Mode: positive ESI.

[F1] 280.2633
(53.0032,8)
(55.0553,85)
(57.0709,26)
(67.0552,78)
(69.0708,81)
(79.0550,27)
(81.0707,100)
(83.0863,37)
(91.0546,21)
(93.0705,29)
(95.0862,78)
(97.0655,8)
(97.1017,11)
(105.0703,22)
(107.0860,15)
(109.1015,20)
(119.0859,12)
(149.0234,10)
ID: The ion is C18H34NO+. Class: Fatty Acyls. Confidence 1.00. Retention 0.0 min.
Peak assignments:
  m/z 119.0859 C9H11+ loss of C9H23NO
  m/z 109.1015 C8H13+ loss of C10H21NO
  m/z 107.0860 C8H11+ loss of C10H23NO
  m/z 105.0703 C8H9+ loss of C10H25NO
  m/z 97.1017 C7H13+ loss of C11H21NO
  m/z 97.0655 C6H9O+ loss of C12H25N
  m/z 95.0862 C7H11+ loss of C11H23NO
  m/z 93.0705 C7H9+ loss of C11H25NO
  m/z 91.0546 C7H7+ loss of C11H27NO
  m/z 83.0863 C6H11+ loss of C12H23NO
  m/z 81.0707 C6H9+ loss of C12H25NO
  m/z 79.0550 C6H7+
  m/z 69.0708 C5H9+
  m/z 67.0552 C5H7+
  m/z 57.0709 C4H9+
  m/z 55.0553 C4H7+
  m/z 53.0032 C3HO+

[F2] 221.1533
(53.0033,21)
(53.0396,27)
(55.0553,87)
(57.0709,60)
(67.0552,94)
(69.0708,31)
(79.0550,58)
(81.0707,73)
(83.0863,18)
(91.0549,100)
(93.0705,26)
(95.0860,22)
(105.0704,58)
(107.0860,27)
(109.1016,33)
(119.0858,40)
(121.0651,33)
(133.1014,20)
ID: C14H21O2+; most likely C14H20O2 as [M+H]+. No structure assigned. Confidence 0.94. Retention 0.1 min.
Peak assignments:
  m/z 133.1014 C10H13+ loss of C4H8O2
  m/z 121.0651 C8H9O+ loss of C6H12O
  m/z 119.0858 C9H11+ loss of C5H10O2
  m/z 109.1016 C8H13+ loss of C6H8O2
  m/z 107.0860 C8H11+ loss of C6H10O2
  m/z 105.0704 C8H9+ loss of C6H12O2
  m/z 95.0860 C7H11+ loss of C7H10O2
  m/z 93.0705 C7H9+ loss of C7H12O2
  m/z 91.0549 C7H7+ loss of C7H14O2
  m/z 83.0863 C6H11+ loss of C8H10O2
  m/z 81.0707 C6H9+ loss of C8H12O2
  m/z 79.0550 C6H7+ loss of C8H14O2
  m/z 69.0708 C5H9+ loss of C9H12O2
  m/z 67.0552 C5H7+ loss of C9H14O2
  m/z 57.0709 C4H9+ loss of C10H12O2
  m/z 55.0553 C4H7+ loss of C10H14O2
  m/z 53.0396 C4H5+ loss of C10H16O2
  m/z 53.0033 C3HO+ loss of C11H20O

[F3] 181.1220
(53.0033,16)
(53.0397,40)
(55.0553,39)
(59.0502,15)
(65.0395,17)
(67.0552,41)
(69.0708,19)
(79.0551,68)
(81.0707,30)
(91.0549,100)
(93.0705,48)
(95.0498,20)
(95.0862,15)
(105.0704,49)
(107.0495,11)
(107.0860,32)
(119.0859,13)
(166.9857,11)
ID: C11H17O2+; most likely C11H16O2 as [M+H]+. No structure assigned. Confidence 0.99. Retention 0.1 min.
Peak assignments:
  m/z 119.0859 C9H11+ loss of C2H6O2
  m/z 107.0860 C8H11+ loss of C3H6O2
  m/z 107.0495 C7H7O+ loss of C4H10O
  m/z 105.0704 C8H9+ loss of C3H8O2
  m/z 95.0862 C7H11+ loss of C4H6O2
  m/z 95.0498 C6H7O+ loss of C5H10O
  m/z 93.0705 C7H9+ loss of C4H8O2
  m/z 91.0549 C7H7+ loss of C4H10O2
  m/z 81.0707 C6H9+ loss of C5H8O2
  m/z 79.0551 C6H7+ loss of C5H10O2
  m/z 69.0708 C5H9+ loss of C6H8O2
  m/z 67.0552 C5H7+ loss of C6H10O2
  m/z 65.0395 C5H5+ loss of C6H12O2
  m/z 59.0502 C3H7O+ loss of C8H10O
  m/z 55.0553 C4H7+ loss of C7H10O2
  m/z 53.0397 C4H5+ loss of C7H12O2
  m/z 53.0033 C3HO+ loss of C8H16O
Chance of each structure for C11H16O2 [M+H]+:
  Dihydroactinidiolide, CC1(C)CCCC2(C)OC(=O)C=C12 0.13
  5-methyl-6-[(1E,3E)-penta-1,3-dienyl]oxan-2-one, CC=CC=CC1OC(=O)CCC1C 0.06
  C=C(C)C1CC(=O)C2(C)OC2(C)C1 0.05
  6,6,8-trimethyl-2-oxabicyclo[3.3.1]non-7-en-3-one, CC1=CC(C)(C)C2CC(=O)OC1C2 0.03
  none of these 0.73

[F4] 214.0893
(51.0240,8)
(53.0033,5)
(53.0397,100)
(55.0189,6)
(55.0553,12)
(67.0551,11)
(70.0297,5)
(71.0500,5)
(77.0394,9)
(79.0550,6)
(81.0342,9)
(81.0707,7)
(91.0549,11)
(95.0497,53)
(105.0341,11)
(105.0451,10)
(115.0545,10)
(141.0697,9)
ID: The ion is C10H16NO2S+. Confidence 0.98. Retention 0.1 min.
Peak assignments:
  m/z 115.0545 C9H7+ loss of CH9NO2S
  m/z 105.0341 C7H5O+ loss of C3H11NOS
  m/z 95.0497 C6H7O+ loss of C4H9NOS
  m/z 91.0549 C7H7+ loss of C3H9NO2S
  m/z 81.0707 C6H9+ loss of C4H7NO2S
  m/z 81.0342 C5H5O+ loss of C5H11NOS
  m/z 79.0550 C6H7+ loss of C4H9NO2S
  m/z 77.0394 C6H5+ loss of C4H11NO2S
  m/z 71.0500 C4H7O+ loss of C6H9NOS
  m/z 70.0297 C3H4NO+ loss of C7H12OS
  m/z 67.0551 C5H7+ loss of C5H9NO2S
  m/z 55.0553 C4H7+ loss of C6H9NO2S
  m/z 55.0189 C3H3O+ loss of C7H13NOS
  m/z 53.0397 C4H5+ loss of C6H11NO2S
  m/z 53.0033 C3HO+ loss of C7H15NOS
  m/z 51.0240 C4H3+ loss of C6H13NO2S

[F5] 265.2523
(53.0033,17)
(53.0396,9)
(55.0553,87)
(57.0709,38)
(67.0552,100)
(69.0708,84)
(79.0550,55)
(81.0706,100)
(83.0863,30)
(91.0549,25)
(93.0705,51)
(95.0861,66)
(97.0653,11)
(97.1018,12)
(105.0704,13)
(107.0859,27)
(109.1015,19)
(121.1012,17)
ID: The ion is C18H33O+. Confidence 1.00. Retention 0.2 min.
Peak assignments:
  m/z 121.1012 C9H13+ loss of C9H20O
  m/z 109.1015 C8H13+ loss of C10H20O
  m/z 107.0859 C8H11+ loss of C10H22O
  m/z 105.0704 C8H9+ loss of C10H24O
  m/z 97.1018 C7H13+ loss of C11H20O
  m/z 97.0653 C6H9O+ loss of C12H24
  m/z 95.0861 C7H11+ loss of C11H22O
  m/z 93.0705 C7H9+ loss of C11H24O
  m/z 91.0549 C7H7+ loss of C11H26O
  m/z 83.0863 C6H11+ loss of C12H22O
  m/z 81.0706 C6H9+ loss of C12H24O
  m/z 79.0550 C6H7+ loss of C12H26O
  m/z 69.0708 C5H9+ loss of C13H24O
  m/z 67.0552 C5H7+ loss of C13H26O
  m/z 57.0709 C4H9+
  m/z 55.0553 C4H7+
  m/z 53.0396 C4H5+
  m/z 53.0033 C3HO+

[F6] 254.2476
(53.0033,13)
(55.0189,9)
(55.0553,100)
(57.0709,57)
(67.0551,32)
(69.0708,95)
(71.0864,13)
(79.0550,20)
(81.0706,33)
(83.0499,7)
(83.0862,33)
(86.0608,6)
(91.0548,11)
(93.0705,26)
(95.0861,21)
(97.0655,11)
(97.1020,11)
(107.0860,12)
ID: The ion is C16H32NO+. Confidence 1.00. Retention 0.4 min.
Peak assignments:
  m/z 107.0860 C8H11+ loss of C8H21NO
  m/z 97.1020 C7H13+ loss of C9H19NO
  m/z 97.0655 C6H9O+ loss of C10H23N
  m/z 95.0861 C7H11+ loss of C9H21NO
  m/z 93.0705 C7H9+ loss of C9H23NO
  m/z 91.0548 C7H7+ loss of C9H25NO
  m/z 86.0608 C4H8NO+ loss of C12H24
  m/z 83.0862 C6H11+ loss of C10H21NO
  m/z 83.0499 C5H7O+ loss of C11H25N
  m/z 81.0706 C6H9+ loss of C10H23NO
  m/z 79.0550 C6H7+ loss of C10H25NO
  m/z 71.0864 C5H11+ loss of C11H21NO
  m/z 69.0708 C5H9+ loss of C11H23NO
  m/z 67.0551 C5H7+ loss of C11H25NO
  m/z 57.0709 C4H9+ loss of C12H23NO
  m/z 55.0553 C4H7+ loss of C12H25NO
  m/z 55.0189 C3H3O+ loss of C13H29N
  m/z 53.0033 C3HO+

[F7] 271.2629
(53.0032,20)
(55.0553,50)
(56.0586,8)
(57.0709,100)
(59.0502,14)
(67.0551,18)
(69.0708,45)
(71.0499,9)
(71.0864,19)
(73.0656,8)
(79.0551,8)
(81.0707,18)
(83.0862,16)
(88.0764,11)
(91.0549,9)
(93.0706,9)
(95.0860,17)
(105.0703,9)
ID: C17H35O2+; most likely C17H34O2 as [M+H]+. No structure assigned. Class: Fatty Acyls. Confidence 0.95. Retention 0.4 min.
Peak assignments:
  m/z 95.0860 C7H11+ loss of C10H24O2
  m/z 93.0706 C7H9+ loss of C10H26O2
  m/z 83.0862 C6H11+ loss of C11H24O2
  m/z 81.0707 C6H9+ loss of C11H26O2
  m/z 79.0551 C6H7+ loss of C11H28O2
  m/z 73.0656 C4H9O+ loss of C13H26O
  m/z 71.0864 C5H11+
  m/z 71.0499 C4H7O+
  m/z 69.0708 C5H9+
  m/z 67.0551 C5H7+
  m/z 59.0502 C3H7O+
  m/z 57.0709 C4H9+
  m/z 55.0553 C4H7+

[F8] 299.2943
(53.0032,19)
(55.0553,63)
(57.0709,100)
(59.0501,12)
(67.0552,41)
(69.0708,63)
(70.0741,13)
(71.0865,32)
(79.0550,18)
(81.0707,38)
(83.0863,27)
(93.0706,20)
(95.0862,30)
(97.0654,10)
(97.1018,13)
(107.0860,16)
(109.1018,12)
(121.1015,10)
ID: C19H39O2+; most likely C19H38O2 as [M+H]+. No structure assigned. Class: Fatty Acyls. Confidence 0.94. Retention 0.4 min.
Peak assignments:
  m/z 121.1015 C9H13+ loss of C10H26O2
  m/z 109.1018 C8H13+ loss of C11H26O2
  m/z 107.0860 C8H11+ loss of C11H28O2
  m/z 97.1018 C7H13+
  m/z 97.0654 C6H9O+
  m/z 95.0862 C7H11+
  m/z 93.0706 C7H9+
  m/z 83.0863 C6H11+
  m/z 81.0707 C6H9+
  m/z 79.0550 C6H7+
  m/z 71.0865 C5H11+
  m/z 69.0708 C5H9+
  m/z 67.0552 C5H7+
  m/z 59.0501 C3H7O+
  m/z 57.0709 C4H9+
  m/z 55.0553 C4H7+

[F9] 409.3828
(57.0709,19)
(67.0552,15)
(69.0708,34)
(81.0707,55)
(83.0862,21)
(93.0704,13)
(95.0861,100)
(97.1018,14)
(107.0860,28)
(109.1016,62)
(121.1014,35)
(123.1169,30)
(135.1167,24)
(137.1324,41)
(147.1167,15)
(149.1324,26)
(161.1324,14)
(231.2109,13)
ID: The ion is C30H49+. Confidence 1.00. Retention 0.4 min.
Peak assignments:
  m/z 149.1324 C11H17+
  m/z 137.1324 C10H17+
  m/z 135.1167 C10H15+
  m/z 123.1169 C9H15+
  m/z 121.1014 C9H13+
  m/z 109.1016 C8H13+
  m/z 107.0860 C8H11+
  m/z 97.1018 C7H13+
  m/z 95.0861 C7H11+
  m/z 93.0704 C7H9+
  m/z 83.0862 C6H11+
  m/z 81.0707 C6H9+
  m/z 69.0708 C5H9+
  m/z 67.0552 C5H7+
  m/z 57.0709 C4H9+

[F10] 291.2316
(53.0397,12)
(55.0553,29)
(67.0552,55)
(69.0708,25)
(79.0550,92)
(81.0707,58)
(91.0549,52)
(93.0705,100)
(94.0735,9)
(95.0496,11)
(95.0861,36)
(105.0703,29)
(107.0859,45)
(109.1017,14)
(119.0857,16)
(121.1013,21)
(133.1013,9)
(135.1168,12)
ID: The ion is C19H31O2+. Class: Fatty Acyls. Confidence 1.00. Retention 0.4 min.
Peak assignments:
  m/z 135.1168 C10H15+ loss of C9H16O2
  m/z 133.1013 C10H13+ loss of C9H18O2
  m/z 121.1013 C9H13+ loss of C10H18O2
  m/z 119.0857 C9H11+ loss of C10H20O2
  m/z 109.1017 C8H13+ loss of C11H18O2
  m/z 107.0859 C8H11+ loss of C11H20O2
  m/z 105.0703 C8H9+ loss of C11H22O2
  m/z 95.0861 C7H11+ loss of C12H20O2
  m/z 95.0496 C6H7O+ loss of C13H24O
  m/z 93.0705 C7H9+ loss of C12H22O2
  m/z 91.0549 C7H7+
  m/z 81.0707 C6H9+
  m/z 79.0550 C6H7+
  m/z 69.0708 C5H9+
  m/z 67.0552 C5H7+
  m/z 55.0553 C4H7+
  m/z 53.0397 C4H5+

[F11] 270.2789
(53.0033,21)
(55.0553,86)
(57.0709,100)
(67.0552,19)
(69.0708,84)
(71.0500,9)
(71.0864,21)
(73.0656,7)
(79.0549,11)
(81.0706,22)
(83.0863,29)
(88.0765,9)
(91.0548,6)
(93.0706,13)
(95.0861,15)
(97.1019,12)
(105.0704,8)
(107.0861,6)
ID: The ion is C17H36NO+. Confidence 0.92. Retention 0.5 min.
Peak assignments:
  m/z 107.0861 C8H11+ loss of C9H25NO
  m/z 97.1019 C7H13+ loss of C10H23NO
  m/z 95.0861 C7H11+ loss of C10H25NO
  m/z 93.0706 C7H9+ loss of C10H27NO
  m/z 88.0765 C4H10NO+ loss of C13H26
  m/z 83.0863 C6H11+ loss of C11H25NO
  m/z 81.0706 C6H9+ loss of C11H27NO
  m/z 79.0549 C6H7+ loss of C11H29NO
  m/z 73.0656 C4H9O+ loss of C13H27N
  m/z 71.0864 C5H11+ loss of C12H25NO
  m/z 71.0500 C4H7O+ loss of C13H29N
  m/z 69.0708 C5H9+
  m/z 67.0552 C5H7+
  m/z 57.0709 C4H9+
  m/z 55.0553 C4H7+

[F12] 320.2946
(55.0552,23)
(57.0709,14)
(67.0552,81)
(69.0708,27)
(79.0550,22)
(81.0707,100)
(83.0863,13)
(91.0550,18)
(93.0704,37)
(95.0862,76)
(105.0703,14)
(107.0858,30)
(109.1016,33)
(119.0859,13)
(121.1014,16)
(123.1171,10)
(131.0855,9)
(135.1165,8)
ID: The ion is C21H38NO+. Confidence 0.98. Retention 0.5 min.
Peak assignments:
  m/z 131.0855 C10H11+ loss of C11H27NO
  m/z 123.1171 C9H15+ loss of C12H23NO
  m/z 121.1014 C9H13+ loss of C12H25NO
  m/z 119.0859 C9H11+
  m/z 109.1016 C8H13+
  m/z 107.0858 C8H11+
  m/z 105.0703 C8H9+
  m/z 95.0862 C7H11+
  m/z 93.0704 C7H9+
  m/z 91.0550 C7H7+
  m/z 83.0863 C6H11+
  m/z 81.0707 C6H9+
  m/z 79.0550 C6H7+
  m/z 69.0708 C5H9+
  m/z 67.0552 C5H7+
  m/z 57.0709 C4H9+
  m/z 55.0552 C4H7+

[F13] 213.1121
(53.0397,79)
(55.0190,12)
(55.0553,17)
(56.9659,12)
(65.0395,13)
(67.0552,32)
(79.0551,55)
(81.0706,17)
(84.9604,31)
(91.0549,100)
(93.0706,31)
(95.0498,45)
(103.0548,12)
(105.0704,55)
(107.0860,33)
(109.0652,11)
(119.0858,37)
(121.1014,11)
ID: C11H17O4+; most likely C11H16O4 as [M+H]+. No structure assigned. Confidence 0.98. Retention 1.0 min.
Peak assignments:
  m/z 121.1014 C9H13+ loss of C2H4O4
  m/z 119.0858 C9H11+ loss of C2H6O4
  m/z 109.0652 C7H9O+ loss of C4H8O3
  m/z 107.0860 C8H11+ loss of C3H6O4
  m/z 105.0704 C8H9+ loss of C3H8O4
  m/z 103.0548 C8H7+ loss of C3H10O4
  m/z 95.0498 C6H7O+ loss of C5H10O3
  m/z 93.0706 C7H9+ loss of C4H8O4
  m/z 91.0549 C7H7+ loss of C4H10O4
  m/z 81.0706 C6H9+ loss of C5H8O4
  m/z 79.0551 C6H7+ loss of C5H10O4
  m/z 67.0552 C5H7+ loss of C6H10O4
  m/z 65.0395 C5H5+ loss of C6H12O4
  m/z 55.0553 C4H7+ loss of C7H10O4
  m/z 55.0190 C3H3O+ loss of C8H14O3
  m/z 53.0397 C4H5+ loss of C7H12O4

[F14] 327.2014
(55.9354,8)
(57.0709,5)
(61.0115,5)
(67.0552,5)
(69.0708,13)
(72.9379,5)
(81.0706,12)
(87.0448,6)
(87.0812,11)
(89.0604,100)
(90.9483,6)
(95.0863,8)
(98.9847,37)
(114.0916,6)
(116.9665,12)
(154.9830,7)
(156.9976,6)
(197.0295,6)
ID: heptaethylene glycol, OCCOCCOCCOCCOCCOCCOCCO; C14H30O8, [M+H]+. No standard was run. Class: Organooxygen compounds. Confidence 1.00. Retention 1.1 min.
Peak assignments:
  m/z 95.0863 C7H11+
  m/z 89.0604 C4H9O2+
  m/z 87.0812 C5H11O+
  m/z 87.0448 C4H7O2+
  m/z 81.0706 C6H9+
  m/z 69.0708 C5H9+
  m/z 67.0552 C5H7+
  m/z 57.0709 C4H9+
Chance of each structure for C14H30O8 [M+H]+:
  heptaethylene glycol, OCCOCCOCCOCCOCCOCCOCCO 1.00
  none of these 0.00

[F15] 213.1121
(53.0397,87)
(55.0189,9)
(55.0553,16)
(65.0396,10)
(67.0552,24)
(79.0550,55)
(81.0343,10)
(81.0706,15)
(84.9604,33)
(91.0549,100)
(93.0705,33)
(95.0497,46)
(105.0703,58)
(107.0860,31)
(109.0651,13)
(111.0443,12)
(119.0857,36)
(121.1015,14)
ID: C11H17O4+; most likely C11H16O4 as [M+H]+. No structure assigned. Confidence 0.98. Retention 1.5 min.
Peak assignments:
  m/z 121.1015 C9H13+ loss of C2H4O4
  m/z 119.0857 C9H11+ loss of C2H6O4
  m/z 111.0443 C6H7O2+ loss of C5H10O2
  m/z 109.0651 C7H9O+ loss of C4H8O3
  m/z 107.0860 C8H11+ loss of C3H6O4
  m/z 105.0703 C8H9+ loss of C3H8O4
  m/z 95.0497 C6H7O+ loss of C5H10O3
  m/z 93.0705 C7H9+ loss of C4H8O4
  m/z 91.0549 C7H7+ loss of C4H10O4
  m/z 81.0706 C6H9+ loss of C5H8O4
  m/z 81.0343 C5H5O+ loss of C6H12O3
  m/z 79.0550 C6H7+ loss of C5H10O4
  m/z 67.0552 C5H7+ loss of C6H10O4
  m/z 65.0396 C5H5+ loss of C6H12O4
  m/z 55.0553 C4H7+ loss of C7H10O4
  m/z 55.0189 C3H3O+ loss of C8H14O3
  m/z 53.0397 C4H5+ loss of C7H12O4

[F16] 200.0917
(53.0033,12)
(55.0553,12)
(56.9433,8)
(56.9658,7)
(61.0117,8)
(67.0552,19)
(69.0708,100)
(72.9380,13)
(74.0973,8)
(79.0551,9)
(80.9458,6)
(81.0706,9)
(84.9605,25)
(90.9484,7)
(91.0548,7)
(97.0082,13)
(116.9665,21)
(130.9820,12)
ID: The ion is C9H14NO4+. Confidence 0.96. Retention 1.6 min.
Peak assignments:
  m/z 91.0548 C7H7+ loss of C2H7NO4
  m/z 81.0706 C6H9+ loss of C3H5NO4
  m/z 79.0551 C6H7+ loss of C3H7NO4
  m/z 69.0708 C5H9+ loss of C4H5NO4
  m/z 67.0552 C5H7+ loss of C4H7NO4
  m/z 55.0553 C4H7+ loss of C5H7NO4
  m/z 53.0033 C3HO+ loss of C6H13NO3

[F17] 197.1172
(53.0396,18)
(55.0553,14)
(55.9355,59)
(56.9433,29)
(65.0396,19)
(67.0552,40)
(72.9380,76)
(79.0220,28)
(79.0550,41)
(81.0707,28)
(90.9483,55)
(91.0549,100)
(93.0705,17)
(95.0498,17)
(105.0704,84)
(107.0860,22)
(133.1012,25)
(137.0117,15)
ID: C11H17O3+; most likely C11H16O3 as [M+H]+. No structure assigned. Confidence 0.97. Retention 2.3 min.
Peak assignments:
  m/z 133.1012 C10H13+ loss of CH2O2 + H2O
  m/z 107.0860 C8H11+ loss of C3H6O3
  m/z 105.0704 C8H9+ loss of C3H8O3
  m/z 95.0498 C6H7O+ loss of C5H10O2
  m/z 93.0705 C7H9+ loss of C4H8O3
  m/z 91.0549 C7H7+ loss of C4H10O3
  m/z 81.0707 C6H9+ loss of C5H8O3
  m/z 79.0550 C6H7+ loss of C5H10O3
  m/z 67.0552 C5H7+ loss of C6H10O3
  m/z 65.0396 C5H5+ loss of C6H12O3
  m/z 55.0553 C4H7+ loss of C7H10O3
  m/z 53.0396 C4H5+ loss of C7H12O3
Chance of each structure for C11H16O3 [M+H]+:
  Loliolide, CC1(C)CC(O)CC2(C)OC(=O)C=C12 0.29
  9-ethyl-8-hydroxy-4-oxatricyclo[5.2.1.02,6]decan-3-one, CCC1C(O)C2CC1C1C(=O)OCC21 0.05
  8-ethyl-9-hydroxy-4-oxatricyclo[5.2.1.02,6]decan-3-one, CCC1C(O)C2CC1C1COC(=O)C21 0.04
  2-hydroxy-8-methyl-10-oxatricyclo[5.4.0.04,8]undecan-9-one, CC12C(=O)OCC3C(O)CC1CCC32 0.04
  none of these 0.58

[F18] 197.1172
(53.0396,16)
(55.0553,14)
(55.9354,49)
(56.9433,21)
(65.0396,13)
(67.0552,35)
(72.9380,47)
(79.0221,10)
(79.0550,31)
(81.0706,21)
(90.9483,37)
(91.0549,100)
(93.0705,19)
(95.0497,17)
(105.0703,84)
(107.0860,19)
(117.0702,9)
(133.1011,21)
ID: C11H17O3+; most likely C11H16O3 as [M+H]+. No structure assigned. Confidence 0.97. Retention 3.4 min.
Peak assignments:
  m/z 133.1011 C10H13+ loss of CH2O2 + H2O
  m/z 117.0702 C9H9+ loss of C2H8O3
  m/z 107.0860 C8H11+ loss of C3H6O3
  m/z 105.0703 C8H9+ loss of C3H8O3
  m/z 95.0497 C6H7O+ loss of C5H10O2
  m/z 93.0705 C7H9+ loss of C4H8O3
  m/z 91.0549 C7H7+ loss of C4H10O3
  m/z 81.0706 C6H9+ loss of C5H8O3
  m/z 79.0550 C6H7+ loss of C5H10O3
  m/z 67.0552 C5H7+ loss of C6H10O3
  m/z 65.0396 C5H5+ loss of C6H12O3
  m/z 55.0553 C4H7+ loss of C7H10O3
  m/z 53.0396 C4H5+ loss of C7H12O3
Chance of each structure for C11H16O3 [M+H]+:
  Loliolide, CC1(C)CC(O)CC2(C)OC(=O)C=C12 0.29
  9-ethyl-8-hydroxy-4-oxatricyclo[5.2.1.02,6]decan-3-one, CCC1C(O)C2CC1C1C(=O)OCC21 0.05
  8-ethyl-9-hydroxy-4-oxatricyclo[5.2.1.02,6]decan-3-one, CCC1C(O)C2CC1C1COC(=O)C21 0.04
  2-hydroxy-8-methyl-10-oxatricyclo[5.4.0.04,8]undecan-9-one, CC12C(=O)OCC3C(O)CC1CCC32 0.04
  none of these 0.58

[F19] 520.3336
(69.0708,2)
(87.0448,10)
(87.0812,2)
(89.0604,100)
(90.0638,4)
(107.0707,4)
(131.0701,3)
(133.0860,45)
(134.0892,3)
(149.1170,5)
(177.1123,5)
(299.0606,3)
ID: C22H46O12, seen as [M+NH4]+. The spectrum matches undecaethylene glycol, O(CCOCCOCCOCCOCCO)CCOCCOCCOCCOCCOCCO (MSI level 2). Retention 3.9 min.
Peak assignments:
  m/z 177.1123 C8H17O4+
  m/z 133.0860 C6H13O3+
  m/z 131.0701 C6H11O3+
  m/z 89.0604 C4H9O2+
  m/z 87.0448 C4H7O2+

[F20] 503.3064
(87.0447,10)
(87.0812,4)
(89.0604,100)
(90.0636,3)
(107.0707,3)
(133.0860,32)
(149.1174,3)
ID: [M+H]+, C22H46O12, OCCOCCOCCOCCOCCOCCOCCOCCOCCOCCOCCO, undecaethylene glycol [level 2]. Retention 3.9 min.
Peak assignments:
  m/z 133.0860 C6H13O3+
  m/z 107.0707 C4H11O3+
  m/z 89.0604 C4H9O2+
  m/z 87.0447 C4H7O2+

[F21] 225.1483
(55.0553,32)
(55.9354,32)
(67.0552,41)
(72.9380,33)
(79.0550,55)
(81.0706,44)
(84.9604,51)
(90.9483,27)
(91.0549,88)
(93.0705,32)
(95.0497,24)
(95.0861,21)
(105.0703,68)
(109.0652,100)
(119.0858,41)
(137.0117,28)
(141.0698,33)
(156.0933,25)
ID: C13H21O3+; most likely C13H20O3 as [M+H]+. No structure assigned. Confidence 0.91. Retention 4.0 min.
Peak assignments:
  m/z 156.0933 C12H12+•
  m/z 141.0698 C11H9+ loss of C2H12O3
  m/z 119.0858 C9H11+ loss of C4H10O3
  m/z 109.0652 C7H9O+ loss of C6H12O2
  m/z 105.0703 C8H9+ loss of C5H12O3
  m/z 95.0861 C7H11+ loss of C6H10O3
  m/z 95.0497 C6H7O+ loss of C7H14O2
  m/z 93.0705 C7H9+ loss of C6H12O3
  m/z 91.0549 C7H7+ loss of C6H14O3
  m/z 81.0706 C6H9+ loss of C7H12O3
  m/z 79.0550 C6H7+ loss of C7H14O3
  m/z 67.0552 C5H7+ loss of C8H14O3
  m/z 55.0553 C4H7+ loss of C9H14O3

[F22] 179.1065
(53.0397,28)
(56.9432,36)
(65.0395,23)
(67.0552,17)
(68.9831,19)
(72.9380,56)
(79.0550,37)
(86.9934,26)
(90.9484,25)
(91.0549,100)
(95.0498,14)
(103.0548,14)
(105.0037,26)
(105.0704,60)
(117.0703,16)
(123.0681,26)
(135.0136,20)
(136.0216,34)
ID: C11H15O2+; most likely C11H14O2 as [M+H]+. No structure assigned. Confidence 0.99. Retention 4.1 min.
Peak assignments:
  m/z 117.0703 C9H9+ loss of C2H6O2
  m/z 105.0704 C8H9+ loss of C3H6O2
  m/z 103.0548 C8H7+ loss of C3H8O2
  m/z 95.0498 C6H7O+ loss of C5H8O
  m/z 91.0549 C7H7+ loss of C4H8O2
  m/z 79.0550 C6H7+ loss of C5H8O2
  m/z 67.0552 C5H7+ loss of C6H8O2
  m/z 65.0395 C5H5+ loss of C6H10O2
  m/z 53.0397 C4H5+ loss of C7H10O2

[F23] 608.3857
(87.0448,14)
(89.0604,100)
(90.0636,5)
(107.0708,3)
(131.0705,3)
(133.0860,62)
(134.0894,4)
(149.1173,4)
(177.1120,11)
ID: HO-PEG13-OH, OCCOCCOCCOCCOCCOCCOCCOCCOCCOCCOCCOCCOCCO; C26H54O14, [M+NH4]+. No standard was run. Class: Organooxygen compounds. Confidence 0.97. Retention 4.1 min.
Peak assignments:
  m/z 133.0860 C6H13O3+
  m/z 89.0604 C4H9O2+
  m/z 87.0448 C4H7O2+
Chance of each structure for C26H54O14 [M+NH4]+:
  HO-PEG13-OH, OCCOCCOCCOCCOCCOCCOCCOCCOCCOCCOCCOCCOCCO 0.97
  none of these 0.03

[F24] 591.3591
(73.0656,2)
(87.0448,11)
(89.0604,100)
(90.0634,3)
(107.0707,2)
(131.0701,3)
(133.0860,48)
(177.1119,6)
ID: [M+H]+ of HO-PEG13-OH (C26H54O14); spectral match. OCCOCCOCCOCCOCCOCCOCCOCCOCCOCCOCCOCCOCCO. Retention 4.1 min.
Peak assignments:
  m/z 133.0860 C6H13O3+
  m/z 131.0701 C6H11O3+
  m/z 89.0604 C4H9O2+
  m/z 87.0448 C4H7O2+

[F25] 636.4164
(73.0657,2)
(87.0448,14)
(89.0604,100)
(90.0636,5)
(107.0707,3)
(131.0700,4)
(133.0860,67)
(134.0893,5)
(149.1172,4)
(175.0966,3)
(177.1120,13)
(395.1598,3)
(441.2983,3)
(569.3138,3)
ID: C28H62NO14+; most likely C28H58O14 as [M+NH4]+. No structure assigned. Class: Organooxygen compounds. Confidence 0.94. Retention 4.1 min.
Peak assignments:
  m/z 133.0860 C6H13O3+
  m/z 89.0604 C4H9O2+
  m/z 87.0448 C4H7O2+
Chance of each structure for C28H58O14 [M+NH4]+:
  CCOCCOCCOCCOCCOCCOCCOCCOCCOCCOCCOCCOCCOCCO 0.19
  OCCOCCOCCOCCOCCOCCOCCCCOCCOCCOCCOCCOCCOCCO (in silico) 0.13
  none of these 0.68

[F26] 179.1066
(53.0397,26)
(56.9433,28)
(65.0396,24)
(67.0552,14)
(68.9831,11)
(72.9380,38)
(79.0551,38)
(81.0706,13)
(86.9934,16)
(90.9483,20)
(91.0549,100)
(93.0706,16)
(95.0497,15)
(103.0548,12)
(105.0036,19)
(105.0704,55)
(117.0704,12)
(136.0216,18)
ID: The ion is C11H15O2+. Confidence 1.00. Retention 4.5 min.
Peak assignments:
  m/z 117.0704 C9H9+ loss of C2H6O2
  m/z 105.0704 C8H9+ loss of C3H6O2
  m/z 103.0548 C8H7+ loss of C3H8O2
  m/z 95.0497 C6H7O+ loss of C5H8O
  m/z 93.0706 C7H9+ loss of C4H6O2
  m/z 91.0549 C7H7+ loss of C4H8O2
  m/z 81.0706 C6H9+ loss of C5H6O2
  m/z 79.0551 C6H7+ loss of C5H8O2
  m/z 67.0552 C5H7+ loss of C6H8O2
  m/z 65.0396 C5H5+ loss of C6H10O2
  m/z 53.0397 C4H5+ loss of C7H10O2

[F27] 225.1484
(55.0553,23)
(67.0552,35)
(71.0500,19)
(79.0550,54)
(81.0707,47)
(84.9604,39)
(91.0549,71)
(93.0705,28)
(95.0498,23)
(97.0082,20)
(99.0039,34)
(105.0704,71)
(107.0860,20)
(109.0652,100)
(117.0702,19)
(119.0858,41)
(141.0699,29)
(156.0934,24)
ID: C13H21O3+; most likely C13H20O3 as [M+H]+. No structure assigned. Confidence 0.91. Retention 5.1 min.
Peak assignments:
  m/z 156.0934 C12H12+•
  m/z 141.0699 C11H9+ loss of C2H12O3
  m/z 119.0858 C9H11+ loss of C4H10O3
  m/z 117.0702 C9H9+ loss of C4H12O3
  m/z 109.0652 C7H9O+ loss of C6H12O2
  m/z 107.0860 C8H11+ loss of C5H10O3
  m/z 105.0704 C8H9+ loss of C5H12O3
  m/z 95.0498 C6H7O+ loss of C7H14O2
  m/z 93.0705 C7H9+ loss of C6H12O3
  m/z 91.0549 C7H7+ loss of C6H14O3
  m/z 81.0707 C6H9+ loss of C7H12O3
  m/z 79.0550 C6H7+ loss of C7H14O3
  m/z 71.0500 C4H7O+ loss of C9H14O2
  m/z 67.0552 C5H7+ loss of C8H14O3
  m/z 55.0553 C4H7+ loss of C9H14O3

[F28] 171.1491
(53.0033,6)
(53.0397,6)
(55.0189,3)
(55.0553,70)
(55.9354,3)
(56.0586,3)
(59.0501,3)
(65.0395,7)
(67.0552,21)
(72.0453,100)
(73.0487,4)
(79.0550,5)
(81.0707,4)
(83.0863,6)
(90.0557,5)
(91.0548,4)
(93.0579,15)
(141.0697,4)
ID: C9H19N2O+; most likely C9H18N2O as [M+H]+. No structure assigned. Confidence 0.91. Retention 5.1 min.
Peak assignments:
  m/z 93.0579 C6H7N+•
  m/z 91.0548 C7H7+ loss of C2H12N2O
  m/z 83.0863 C6H11+ loss of C3H8N2O
  m/z 79.0550 C6H7+ loss of C3H12N2O
  m/z 72.0453 C3H6NO+ loss of C6H13N
  m/z 67.0552 C5H7+ loss of C4H12N2O
  m/z 65.0395 C5H5+ loss of C4H14N2O
  m/z 55.0553 C4H7+ loss of C5H12N2O
  m/z 53.0397 C4H5+ loss of C5H14N2O
  m/z 53.0033 C3HO+ loss of C6H18N2
Chance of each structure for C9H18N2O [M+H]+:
  3-Cyclohexyl-1,1-dimethylurea, CN(C)C(=O)NC1CCCCC1 0.35
  none of these 0.65

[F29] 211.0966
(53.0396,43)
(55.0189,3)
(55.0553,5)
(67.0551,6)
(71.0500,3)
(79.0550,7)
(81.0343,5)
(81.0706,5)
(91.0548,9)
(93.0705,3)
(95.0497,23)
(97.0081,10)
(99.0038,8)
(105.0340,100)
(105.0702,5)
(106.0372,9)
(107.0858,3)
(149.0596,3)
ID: C11H15O4+; most likely C11H14O4 as [M+H]+. No structure assigned. Class: Benzene and substituted derivatives. Confidence 0.99. Retention 5.3 min.
Peak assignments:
  m/z 105.0702 C8H9+ loss of C3H6O4
  m/z 105.0340 C7H5O+ loss of C4H10O3
  m/z 95.0497 C6H7O+ loss of C5H8O3
  m/z 91.0548 C7H7+ loss of C4H8O4
  m/z 81.0706 C6H9+ loss of C5H6O4
  m/z 81.0343 C5H5O+ loss of C6H10O3
  m/z 79.0550 C6H7+ loss of C5H8O4
  m/z 67.0551 C5H7+ loss of C6H8O4
  m/z 55.0553 C4H7+ loss of C7H8O4
  m/z 53.0396 C4H5+ loss of C7H10O4
Chance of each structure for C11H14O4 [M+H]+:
  2-(2-Hydroxyethoxy)ethyl benzoate, O=C(OCCOCCO)c1ccccc1 0.16
  none of these 0.84

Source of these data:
Sample origin: Desmonostoc muscorum
MS platform: Q Exactive Focus
Study design: Solid-phase extraction fractions of increasing polarity (n-hexane, ethyl acetate, methanol) from the cyanobacterium Desmonostoc muscorum LEGE 12446 were analysed by LC-MS/MS for natural products.
Preparation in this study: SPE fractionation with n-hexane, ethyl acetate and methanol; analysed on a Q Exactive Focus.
Method: Q Exactive Focus
Material: cyanobacterial biomass extract
Strain: LEGE 12446
Project: Desmonostoc muscorum LEGE 12446
